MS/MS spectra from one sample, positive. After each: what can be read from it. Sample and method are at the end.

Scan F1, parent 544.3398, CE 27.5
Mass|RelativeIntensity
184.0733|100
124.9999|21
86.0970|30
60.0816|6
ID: [M+H]+ of LPC 20:4, C28H50NO7P (rule-based lipid annotation). The chain is known only by its carbons and double bonds.
Assigned peaks: 184.0733 = C5H15NO4P+ | 124.9999 = C2H6O4P+ | 86.0970 = C5H12N+ | 60.0816 = C3H10N+

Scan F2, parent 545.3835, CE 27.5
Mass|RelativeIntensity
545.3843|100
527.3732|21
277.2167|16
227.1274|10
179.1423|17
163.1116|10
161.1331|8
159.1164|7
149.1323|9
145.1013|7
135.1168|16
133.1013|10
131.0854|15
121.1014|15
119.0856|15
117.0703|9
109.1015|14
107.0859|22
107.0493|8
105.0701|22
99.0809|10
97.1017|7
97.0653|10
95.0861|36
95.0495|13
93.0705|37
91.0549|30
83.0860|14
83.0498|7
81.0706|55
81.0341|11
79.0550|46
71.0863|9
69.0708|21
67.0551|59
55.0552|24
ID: Composition C33H53O6+; not identified further. Estimated probability 0.91.
Assigned peaks: 545.3843 = C33H53O6+ precursor | 527.3732 = C33H51O5+ (loss of H2O) | 277.2167 = C18H29O2+ | 227.1274 = C12H19O4+ | 163.1116 = C11H15O+ | 161.1331 = C12H17+ | 159.1164 = C12H15+ | 149.1323 = C11H17+ | 145.1013 = C11H13+ | 135.1168 = C10H15+ | 133.1013 = C10H13+ | 131.0854 = C10H11+ | 121.1014 = C9H13+ | 119.0856 = C9H11+ | 117.0703 = C9H9+ | 109.1015 = C8H13+ | 107.0859 = C8H11+ | 107.0493 = C7H7O+ | 105.0701 = C8H9+ | 99.0809 = C6H11O+ | 97.1017 = C7H13+ | 97.0653 = C6H9O+ | 95.0861 = C7H11+ | 95.0495 = C6H7O+ | 93.0705 = C7H9+ | 91.0549 = C7H7+ | 83.0860 = C6H11+ | 83.0498 = C5H7O+ | 81.0706 = C6H9+ | 81.0341 = C5H5O+ | 79.0550 = C6H7+ | 71.0863 = C5H11+ | 69.0708 = C5H9+ | 67.0551 = C5H7+ | 55.0552 = C4H7+

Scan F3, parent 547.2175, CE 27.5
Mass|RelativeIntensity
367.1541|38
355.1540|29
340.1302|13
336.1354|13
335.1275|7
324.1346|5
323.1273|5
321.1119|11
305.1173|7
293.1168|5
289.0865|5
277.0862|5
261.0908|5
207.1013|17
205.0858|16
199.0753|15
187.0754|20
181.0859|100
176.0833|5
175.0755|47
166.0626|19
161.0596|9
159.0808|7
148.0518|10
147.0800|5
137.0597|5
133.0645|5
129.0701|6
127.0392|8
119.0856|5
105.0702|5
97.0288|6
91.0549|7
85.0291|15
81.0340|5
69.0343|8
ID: Composition C28H35O11+; not identified further. Estimated probability 0.95.
Assigned peaks: 367.1541 = C22H23O5+ | 355.1540 = C21H23O5+ | 340.1302 = C20H20O5+• | 336.1354 = C21H20O4+• | 335.1275 = C21H19O4+ | 323.1273 = C20H19O4+ | 321.1119 = C20H17O4+ | 305.1173 = C20H17O3+ | 293.1168 = C19H17O3+ | 289.0865 = C19H13O3+ | 277.0862 = C18H13O3+ | 261.0908 = C18H13O2+ | 207.1013 = C12H15O3+ | 205.0858 = C12H13O3+ | 199.0753 = C13H11O2+ | 187.0754 = C12H11O2+ | 181.0859 = C10H13O3+ | 175.0755 = C11H11O2+ | 166.0626 = C9H10O3+• | 161.0596 = C10H9O2+ | 159.0808 = C11H11O+ | 147.0800 = C10H11O+ | 137.0597 = C8H9O2+ | 133.0645 = C9H9O+ | 129.0701 = C10H9+ | 127.0392 = C6H7O3+ | 119.0856 = C9H11+ | 105.0702 = C8H9+ | 97.0288 = C5H5O2+ | 91.0549 = C7H7+ | 85.0291 = C4H5O2+ | 81.0340 = C5H5O+ | 69.0343 = C4H5O+

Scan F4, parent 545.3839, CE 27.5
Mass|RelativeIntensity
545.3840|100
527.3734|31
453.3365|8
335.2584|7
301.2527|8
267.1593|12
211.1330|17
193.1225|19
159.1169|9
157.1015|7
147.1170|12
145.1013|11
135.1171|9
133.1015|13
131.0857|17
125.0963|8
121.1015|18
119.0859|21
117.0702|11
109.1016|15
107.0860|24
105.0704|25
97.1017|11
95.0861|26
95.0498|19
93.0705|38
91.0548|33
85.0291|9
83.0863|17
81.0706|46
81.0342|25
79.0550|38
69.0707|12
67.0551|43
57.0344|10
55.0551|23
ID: Composition C33H53O6+; not identified further. Estimated probability 0.94.
Assigned peaks: 545.3840 = C33H53O6+ precursor | 527.3734 = C33H51O5+ (loss of H2O) | 453.3365 = C30H45O3+ (loss of C3H8O3) | 335.2584 = C21H35O3+ | 301.2527 = C21H33O+ | 267.1593 = C15H23O4+ | 211.1330 = C12H19O3+ | 193.1225 = C12H17O2+ | 159.1169 = C12H15+ | 157.1015 = C12H13+ | 147.1170 = C11H15+ | 145.1013 = C11H13+ | 135.1171 = C10H15+ | 133.1015 = C10H13+ | 131.0857 = C10H11+ | 125.0963 = C8H13O+ | 121.1015 = C9H13+ | 119.0859 = C9H11+ | 117.0702 = C9H9+ | 109.1016 = C8H13+ | 107.0860 = C8H11+ | 105.0704 = C8H9+ | 97.1017 = C7H13+ | 95.0861 = C7H11+ | 95.0498 = C6H7O+ | 93.0705 = C7H9+ | 91.0548 = C7H7+ | 85.0291 = C4H5O2+ | 83.0863 = C6H11+ | 81.0706 = C6H9+ | 81.0342 = C5H5O+ | 79.0550 = C6H7+ | 69.0707 = C5H9+ | 67.0551 = C5H7+ | 57.0344 = C3H5O+ | 55.0551 = C4H7+

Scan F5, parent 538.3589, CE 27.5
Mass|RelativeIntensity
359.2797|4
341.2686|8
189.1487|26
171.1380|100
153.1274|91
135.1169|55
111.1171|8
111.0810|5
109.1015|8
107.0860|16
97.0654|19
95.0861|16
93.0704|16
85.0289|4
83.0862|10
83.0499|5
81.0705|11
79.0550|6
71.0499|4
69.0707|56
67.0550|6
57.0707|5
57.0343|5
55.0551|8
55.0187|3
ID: C26H52NO10+; most likely C26H48O10 as [M+NH4]+. No structure assigned. Estimated probability 0.96.
Assigned peaks: 359.2797 = C20H39O5+ | 341.2686 = C20H37O4+ | 189.1487 = C10H21O3+ | 171.1380 = C10H19O2+ | 153.1274 = C10H17O+ | 135.1169 = C10H15+ | 111.1171 = C8H15+ | 111.0810 = C7H11O+ | 109.1015 = C8H13+ | 107.0860 = C8H11+ | 97.0654 = C6H9O+ | 95.0861 = C7H11+ | 93.0704 = C7H9+ | 85.0289 = C4H5O2+ | 83.0862 = C6H11+ | 83.0499 = C5H7O+ | 81.0705 = C6H9+ | 79.0550 = C6H7+ | 69.0707 = C5H9+ | 67.0550 = C5H7+ | 57.0707 = C4H9+ | 57.0343 = C3H5O+ | 55.0551 = C4H7+

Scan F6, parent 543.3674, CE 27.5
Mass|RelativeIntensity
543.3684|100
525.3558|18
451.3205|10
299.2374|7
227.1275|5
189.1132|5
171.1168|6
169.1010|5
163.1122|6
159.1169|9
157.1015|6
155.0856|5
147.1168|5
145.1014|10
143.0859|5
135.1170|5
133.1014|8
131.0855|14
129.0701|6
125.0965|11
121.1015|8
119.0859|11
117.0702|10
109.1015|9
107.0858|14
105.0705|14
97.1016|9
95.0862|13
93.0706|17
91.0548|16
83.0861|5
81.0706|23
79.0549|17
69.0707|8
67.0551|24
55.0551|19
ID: Composition C33H51O6+; not identified further. Estimated probability 0.98.
Assigned peaks: 543.3684 = C33H51O6+ precursor | 451.3205 = C30H43O3+ (loss of C3H8O3) | 299.2374 = C21H31O+ | 227.1275 = C12H19O4+ | 189.1132 = C9H17O4+ | 171.1168 = C13H15+ | 169.1010 = C13H13+ | 163.1122 = C11H15O+ | 159.1169 = C12H15+ | 157.1015 = C12H13+ | 155.0856 = C12H11+ | 147.1168 = C11H15+ | 145.1014 = C11H13+ | 143.0859 = C11H11+ | 135.1170 = C10H15+ | 133.1014 = C10H13+ | 131.0855 = C10H11+ | 129.0701 = C10H9+ | 125.0965 = C8H13O+ | 121.1015 = C9H13+ | 119.0859 = C9H11+ | 117.0702 = C9H9+ | 109.1015 = C8H13+ | 107.0858 = C8H11+ | 105.0705 = C8H9+ | 97.1016 = C7H13+ | 95.0862 = C7H11+ | 93.0706 = C7H9+ | 91.0548 = C7H7+ | 83.0861 = C6H11+ | 81.0706 = C6H9+ | 79.0549 = C6H7+ | 69.0707 = C5H9+ | 67.0551 = C5H7+ | 55.0551 = C4H7+

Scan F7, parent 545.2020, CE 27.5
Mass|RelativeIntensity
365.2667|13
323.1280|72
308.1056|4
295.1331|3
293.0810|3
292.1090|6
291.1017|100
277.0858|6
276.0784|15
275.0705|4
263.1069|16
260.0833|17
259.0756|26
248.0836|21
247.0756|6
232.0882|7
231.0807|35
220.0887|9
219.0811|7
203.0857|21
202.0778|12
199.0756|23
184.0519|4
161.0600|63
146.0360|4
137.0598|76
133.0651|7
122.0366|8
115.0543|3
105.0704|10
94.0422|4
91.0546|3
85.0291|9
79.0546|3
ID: Composition C28H33O11+; not identified further. Estimated probability 0.99.
Assigned peaks: 323.1280 = C20H19O4+ | 291.1017 = C19H15O3+ | 277.0858 = C18H13O3+ | 276.0784 = C18H12O3+• | 263.1069 = C18H15O2+ | 260.0833 = C18H12O2+• | 259.0756 = C18H11O2+ | 248.0836 = C17H12O2+• | 247.0756 = C17H11O2+ | 231.0807 = C17H11O+ | 219.0811 = C16H11O+ | 203.0857 = C16H11+ | 202.0778 = C16H10+• | 199.0756 = C13H11O2+ | 161.0600 = C10H9O2+ | 137.0598 = C8H9O2+ | 133.0651 = C9H9O+ | 105.0704 = C8H9+ | 85.0291 = C4H5O2+

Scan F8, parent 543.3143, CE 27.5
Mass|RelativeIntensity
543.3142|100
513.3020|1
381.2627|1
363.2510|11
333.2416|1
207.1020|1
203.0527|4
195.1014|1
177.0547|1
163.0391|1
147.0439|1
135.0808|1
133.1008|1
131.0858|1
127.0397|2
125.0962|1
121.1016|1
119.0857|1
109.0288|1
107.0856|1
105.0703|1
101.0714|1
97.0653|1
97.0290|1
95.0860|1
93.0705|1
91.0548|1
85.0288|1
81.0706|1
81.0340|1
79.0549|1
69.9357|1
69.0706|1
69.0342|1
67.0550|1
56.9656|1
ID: C26H48NaO10+; most likely C26H48O10 as [M+Na]+. No structure assigned. Estimated probability 0.94.
Assigned peaks: 543.3142 = C26H48NaO10+ precursor | 381.2627 = C20H38NaO5+ | 363.2510 = C20H36NaO4+ | 333.2416 = C19H34NaO3+ | 207.1020 = C12H15O3+ | 203.0527 = C6H12NaO6+ | 195.1014 = C11H15O3+ | 177.0547 = C10H9O3+ | 163.0391 = C9H7O3+ | 147.0439 = C9H7O2+ | 135.0808 = C9H11O+ | 133.1008 = C10H13+ | 131.0858 = C10H11+ | 127.0397 = C6H7O3+ | 125.0962 = C8H13O+ | 121.1016 = C9H13+ | 119.0857 = C9H11+ | 109.0288 = C6H5O2+ | 107.0856 = C8H11+ | 105.0703 = C8H9+ | 97.0653 = C6H9O+ | 97.0290 = C5H5O2+ | 95.0860 = C7H11+ | 93.0705 = C7H9+ | 91.0548 = C7H7+ | 85.0288 = C4H5O2+ | 81.0706 = C6H9+ | 81.0340 = C5H5O+ | 79.0549 = C6H7+ | 69.0706 = C5H9+ | 69.0342 = C4H5O+ | 67.0550 = C5H7+

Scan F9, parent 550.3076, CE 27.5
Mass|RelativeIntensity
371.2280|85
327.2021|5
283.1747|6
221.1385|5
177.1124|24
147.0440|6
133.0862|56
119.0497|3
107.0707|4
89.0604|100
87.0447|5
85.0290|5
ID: C22H48NO14+; most likely C22H44O14 as [M+NH4]+. No structure assigned. Likely class: Organooxygen compounds. Estimated probability 0.98.
Ranked candidates for C22H44O14 [M+NH4]+: 0.20 OCCOCCOCCOCCOCCOCCOCCOCCOC1OC(CO)C(O)C(O)C1O (in silico) | 0.80 other
Assigned peaks: 371.2280 = C16H35O9+ | 327.2021 = C14H31O8+ | 221.1385 = C10H21O5+ | 177.1124 = C8H17O4+ | 147.0440 = C9H7O2+ | 133.0862 = C6H13O3+ | 107.0707 = C4H11O3+ | 89.0604 = C4H9O2+ | 87.0447 = C4H7O2+ | 85.0290 = C4H5O2+

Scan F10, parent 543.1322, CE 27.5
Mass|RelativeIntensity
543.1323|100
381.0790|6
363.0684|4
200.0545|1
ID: Composition C21H28NaO15+; not identified further. Estimated probability 0.94.
Assigned peaks: 543.1323 = C21H28NaO15+ precursor | 381.0790 = C15H18NaO10+ | 363.0684 = C15H16NaO9+

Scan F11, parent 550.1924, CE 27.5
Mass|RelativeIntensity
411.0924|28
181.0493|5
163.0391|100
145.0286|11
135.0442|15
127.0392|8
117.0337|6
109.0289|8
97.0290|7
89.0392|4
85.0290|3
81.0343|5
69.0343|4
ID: C26H32NO12+; most likely C26H28O12 as [M+NH4]+. No structure assigned. Estimated probability 0.99.
Assigned peaks: 411.0924 = C18H19O11+ | 181.0493 = C9H9O4+ | 163.0391 = C9H7O3+ | 145.0286 = C9H5O2+ | 135.0442 = C8H7O2+ | 127.0392 = C6H7O3+ | 117.0337 = C8H5O+ | 109.0289 = C6H5O2+ | 97.0290 = C5H5O2+ | 81.0343 = C5H5O+

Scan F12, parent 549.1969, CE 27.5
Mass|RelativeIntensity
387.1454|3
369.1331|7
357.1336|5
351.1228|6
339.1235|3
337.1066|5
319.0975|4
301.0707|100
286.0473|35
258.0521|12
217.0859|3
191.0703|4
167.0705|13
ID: Best ion formula, uncertain: C27H33O12+. Estimated probability 0.79.
Assigned peaks: 369.1331 = C21H21O6+ | 357.1336 = C20H21O6+ | 351.1228 = C21H19O5+ | 337.1066 = C20H17O5+ | 301.0707 = C16H13O6+ | 286.0473 = C15H10O6+• | 258.0521 = C14H10O5+• | 167.0705 = C9H11O3+

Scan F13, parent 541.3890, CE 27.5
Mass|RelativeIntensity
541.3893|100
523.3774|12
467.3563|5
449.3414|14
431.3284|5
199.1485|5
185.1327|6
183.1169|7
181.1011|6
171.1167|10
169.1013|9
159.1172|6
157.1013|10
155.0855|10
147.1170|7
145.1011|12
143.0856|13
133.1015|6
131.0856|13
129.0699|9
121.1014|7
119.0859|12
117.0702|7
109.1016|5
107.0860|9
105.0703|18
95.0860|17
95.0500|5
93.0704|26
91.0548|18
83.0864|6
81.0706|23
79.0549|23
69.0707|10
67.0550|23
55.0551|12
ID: Composition C34H53O5+; not identified further. Estimated probability 0.95.
Assigned peaks: 541.3893 = C34H53O5+ precursor | 523.3774 = C34H51O4+ (loss of H2O) | 449.3414 = C31H45O2+ (loss of C3H8O3) | 199.1485 = C15H19+ | 185.1327 = C14H17+ | 183.1169 = C14H15+ | 181.1011 = C14H13+ | 171.1167 = C13H15+ | 169.1013 = C13H13+ | 159.1172 = C12H15+ | 157.1013 = C12H13+ | 155.0855 = C12H11+ | 147.1170 = C11H15+ | 145.1011 = C11H13+ | 143.0856 = C11H11+ | 133.1015 = C10H13+ | 131.0856 = C10H11+ | 129.0699 = C10H9+ | 121.1014 = C9H13+ | 119.0859 = C9H11+ | 117.0702 = C9H9+ | 109.1016 = C8H13+ | 107.0860 = C8H11+ | 105.0703 = C8H9+ | 95.0860 = C7H11+ | 95.0500 = C6H7O+ | 93.0704 = C7H9+ | 91.0548 = C7H7+ | 83.0864 = C6H11+ | 81.0706 = C6H9+ | 79.0549 = C6H7+ | 69.0707 = C5H9+ | 67.0550 = C5H7+ | 55.0551 = C4H7+

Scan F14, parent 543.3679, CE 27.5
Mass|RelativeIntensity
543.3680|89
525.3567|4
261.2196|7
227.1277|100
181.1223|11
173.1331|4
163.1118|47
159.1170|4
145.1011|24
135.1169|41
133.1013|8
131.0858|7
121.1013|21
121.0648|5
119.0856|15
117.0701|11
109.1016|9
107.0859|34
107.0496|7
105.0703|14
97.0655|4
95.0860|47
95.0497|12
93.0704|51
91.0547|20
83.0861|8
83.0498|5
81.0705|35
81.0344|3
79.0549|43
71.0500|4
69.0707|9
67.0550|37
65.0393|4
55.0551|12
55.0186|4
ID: Composition C33H51O6+; not identified further. Estimated probability 0.94.
Assigned peaks: 543.3680 = C33H51O6+ precursor | 227.1277 = C12H19O4+ | 181.1223 = C11H17O2+ | 163.1118 = C11H15O+ | 159.1170 = C12H15+ | 145.1011 = C11H13+ | 135.1169 = C10H15+ | 133.1013 = C10H13+ | 131.0858 = C10H11+ | 121.1013 = C9H13+ | 121.0648 = C8H9O+ | 119.0856 = C9H11+ | 117.0701 = C9H9+ | 109.1016 = C8H13+ | 107.0859 = C8H11+ | 107.0496 = C7H7O+ | 105.0703 = C8H9+ | 95.0860 = C7H11+ | 95.0497 = C6H7O+ | 93.0704 = C7H9+ | 91.0547 = C7H7+ | 83.0861 = C6H11+ | 83.0498 = C5H7O+ | 81.0705 = C6H9+ | 79.0549 = C6H7+ | 69.0707 = C5H9+ | 67.0550 = C5H7+ | 65.0393 = C5H5+ | 55.0551 = C4H7+

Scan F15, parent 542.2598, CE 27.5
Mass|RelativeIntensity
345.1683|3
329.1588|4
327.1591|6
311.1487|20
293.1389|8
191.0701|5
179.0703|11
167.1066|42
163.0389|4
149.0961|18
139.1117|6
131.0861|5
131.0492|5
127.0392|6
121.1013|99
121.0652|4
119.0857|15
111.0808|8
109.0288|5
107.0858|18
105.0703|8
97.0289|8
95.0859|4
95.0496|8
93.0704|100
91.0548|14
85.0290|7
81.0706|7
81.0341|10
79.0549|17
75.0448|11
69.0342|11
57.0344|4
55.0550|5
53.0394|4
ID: C26H40NO11+; most likely C26H36O11 as [M+NH4]+. No structure assigned. Estimated probability 0.99.
Assigned peaks: 311.1487 = C16H23O6+ | 293.1389 = C16H21O5+ | 191.0701 = C11H11O3+ | 179.0703 = C10H11O3+ | 167.1066 = C10H15O2+ | 149.0961 = C10H13O+ | 139.1117 = C9H15O+ | 131.0861 = C10H11+ | 131.0492 = C9H7O+ | 127.0392 = C6H7O3+ | 121.1013 = C9H13+ | 121.0652 = C8H9O+ | 119.0857 = C9H11+ | 111.0808 = C7H11O+ | 109.0288 = C6H5O2+ | 107.0858 = C8H11+ | 105.0703 = C8H9+ | 97.0289 = C5H5O2+ | 95.0859 = C7H11+ | 95.0496 = C6H7O+ | 93.0704 = C7H9+ | 91.0548 = C7H7+ | 85.0290 = C4H5O2+ | 81.0706 = C6H9+ | 81.0341 = C5H5O+ | 79.0549 = C6H7+ | 75.0448 = C3H7O2+ | 69.0342 = C4H5O+ | 57.0344 = C3H5O+ | 55.0550 = C4H7+

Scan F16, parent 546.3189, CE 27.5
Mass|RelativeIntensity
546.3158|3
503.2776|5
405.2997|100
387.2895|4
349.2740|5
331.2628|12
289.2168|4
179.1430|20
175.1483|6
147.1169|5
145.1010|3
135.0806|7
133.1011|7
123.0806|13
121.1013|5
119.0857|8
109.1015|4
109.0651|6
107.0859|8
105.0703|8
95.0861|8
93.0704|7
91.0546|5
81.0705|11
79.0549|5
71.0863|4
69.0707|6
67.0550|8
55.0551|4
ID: Composition C27H49NO8P+; not identified further. Likely class: Glycerophospholipids. Estimated probability 0.96.
Assigned peaks: 546.3158 = C27H49NO8P+ precursor | 503.2776 = C25H44O8P+ (loss of C2H5N) | 405.2997 = C25H41O4+ | 387.2895 = C25H39O3+ | 349.2740 = C22H37O3+ | 331.2628 = C22H35O2+ | 289.2168 = C19H29O2+ | 179.1430 = C12H19O+ | 175.1483 = C13H19+ | 147.1169 = C11H15+ | 135.0806 = C9H11O+ | 133.1011 = C10H13+ | 123.0806 = C8H11O+ | 121.1013 = C9H13+ | 119.0857 = C9H11+ | 109.0651 = C7H9O+ | 107.0859 = C8H11+ | 105.0703 = C8H9+ | 95.0861 = C7H11+ | 93.0704 = C7H9+ | 91.0546 = C7H7+ | 81.0705 = C6H9+ | 79.0549 = C6H7+ | 71.0863 = C5H11+ | 69.0707 = C5H9+ | 67.0550 = C5H7+ | 55.0551 = C4H7+

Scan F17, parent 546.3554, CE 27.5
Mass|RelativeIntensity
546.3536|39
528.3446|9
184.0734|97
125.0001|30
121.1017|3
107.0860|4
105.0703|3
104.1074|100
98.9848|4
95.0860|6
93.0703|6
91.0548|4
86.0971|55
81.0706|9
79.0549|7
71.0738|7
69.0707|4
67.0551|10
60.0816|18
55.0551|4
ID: [M+H]+ of LPC 20:3, C28H52NO7P (rule-based lipid annotation). Double-bond position and branching are not determined.
Assigned peaks: 546.3536 = C28H53NO7P+ precursor | 528.3446 = C28H51NO6P+ (loss of H2O) | 184.0734 = C5H15NO4P+ | 125.0001 = C2H6O4P+ | 107.0860 = C8H11+ | 104.1074 = C5H14NO+ | 95.0860 = C7H11+ | 93.0703 = C7H9+ | 91.0548 = C7H7+ | 86.0971 = C5H12N+ | 81.0706 = C6H9+ | 79.0549 = C6H7+ | 67.0551 = C5H7+ | 60.0816 = C3H10N+ | 55.0551 = C4H7+

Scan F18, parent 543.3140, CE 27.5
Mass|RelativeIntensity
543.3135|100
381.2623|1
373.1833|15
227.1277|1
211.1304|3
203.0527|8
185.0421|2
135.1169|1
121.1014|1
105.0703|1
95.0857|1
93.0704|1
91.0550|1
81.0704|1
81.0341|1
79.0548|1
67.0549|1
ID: C26H48NaO10+; most likely C26H48O10 as [M+Na]+. No structure assigned. Likely class: Fatty Acyls. Estimated probability 0.97.
Ranked candidates for C26H48O10 [M+Na]+: 0.18 CCCCCCCC(CC(=O)O)OC(=O)CC(CCCCCCC)OC1OC(CO)C(O)C(O)C1O (in silico) | 0.82 other
Assigned peaks: 543.3135 = C26H48NaO10+ precursor | 381.2623 = C20H38NaO5+ | 373.1833 = C16H30NaO8+ | 227.1277 = C12H19O4+ | 211.1304 = C10H20NaO3+ | 203.0527 = C6H12NaO6+ | 185.0421 = C6H10NaO5+ | 105.0703 = C8H9+ | 95.0857 = C7H11+ | 93.0704 = C7H9+ | 91.0550 = C7H7+ | 81.0704 = C6H9+ | 67.0549 = C5H7+

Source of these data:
Organism listed for the study: Solidago canadensis
MS platform: Q Exactive
Study: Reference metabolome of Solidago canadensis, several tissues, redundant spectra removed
